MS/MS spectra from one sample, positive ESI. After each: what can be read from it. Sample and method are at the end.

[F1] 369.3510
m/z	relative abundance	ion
67.055	299	C5H7+
81.070	584	C6H9+
95.086	595	C7H11+
105.070	281	C8H9+
107.086	256	C8H11+
109.101	467	C8H13+
135.117	323	C10H15+
147.117	612	C11H15+
161.132	402	C12H17+
369.351	1000	C27H45+ precursor
ID: Ion formula C27H45+; adduct and structure open. Likely class: Steroids and steroid derivatives. It comes off at 0.2 min.
Possible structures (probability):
  0.18 Cholestan-3-One, CC(C)CCCC(C)C1CCC2C3CCC4CC(=O)CCC4(C)C3CCC12C as [M+H-H2O]+
  0.07 5-beta-cholestan-3-beta,6-beta-diol, CC(C)CCCC(C)C1CCC2C3CC(O)C4CC(O)CCC4(C)C3CCC12C as [M+H-2H2O]+
  0.06 5beta-cholestane-3alpha,7alpha-diol, CC(C)CCCC(C)C1CCC2C3C(O)CC4CC(O)CCC4(C)C3CCC12C as [M+H-2H2O]+
  0.06 5alpha-Hydroxycholesterol, CC(C)CCCC(C)C1CCC2C3CCC4(O)CC(O)CCC4(C)C3CCC12C as [M+H-2H2O]+
  0.05 CC(C)CCCC(C)C1CCC2C3CCC4CC(O)CC(O)C4(C)C3CCC12C as [M+H-2H2O]+
  0.58 not listed

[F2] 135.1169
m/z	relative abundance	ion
67.055	394	C5H7+
72.938	336
79.055	708	C6H7+
81.070	473	C6H9+
84.960	441
91.055	1000	C7H7+
92.900	666
93.070	540	C7H9+
113.964	352
135.117	317	C10H15+ precursor
ID: Ion formula C10H15+; adduct and structure open. It comes off at 0.2 min.

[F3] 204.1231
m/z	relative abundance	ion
60.081	135	C3H10N+ protonated trimethylamine
85.029	1000	C4H5O2+ acylcarnitine marker
86.032	40
144.102	27	C7H14NO2+
145.049	94	C6H9O4+
204.123	319	C9H18NO4+ precursor
ID: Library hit: Acetylcarnitine; C9H18NO4; [M]+; C[N+](C)(C)CC(CC(=O)O)OC(C)=O. In shorthand, CAR 2:0. Class: Fatty Acyls. It comes off at 0.3 min.

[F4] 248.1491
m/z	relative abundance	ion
60.081	110	C3H10N+
85.029	1000	C4H5O2+
86.032	35
87.045	32
103.039	117	C4H7O3+
104.107	133	C5H14NO+
118.086	97	C5H12NO2+
144.102	36
189.076	86	C8H13O5+
248.149	597	C11H22NO5+ precursor
ID: Ion formula C11H22NO5+; adduct and structure open. Likely class: Fatty Acyls. It comes off at 0.3 min.

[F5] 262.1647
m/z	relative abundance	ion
59.050	52	C3H7O+
60.081	119	C3H10N+
85.029	1000	C4H5O2+
90.055	115	C3H8NO2+
104.107	116	C5H14NO+
132.077	399
137.046	50	C4H9O5+
145.049	66	C6H9O4+
200.128	51	C10H18NO3+
262.164	356	C12H24NO5+ precursor
ID: CAR 5:0;O, C12H23NO5, [M+H]+; acylcarnitine by its class-specific fragments. It comes off at 0.3 min.

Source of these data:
Species: Mus musculus
MS platform: Q Exactive
Extract: methanol-water (1:1)
Material: heart slices
Method: C8 column, positive mode, Q Exactive
Latitude and longitude as deposited: 35.19 N, 97.44 W
Title: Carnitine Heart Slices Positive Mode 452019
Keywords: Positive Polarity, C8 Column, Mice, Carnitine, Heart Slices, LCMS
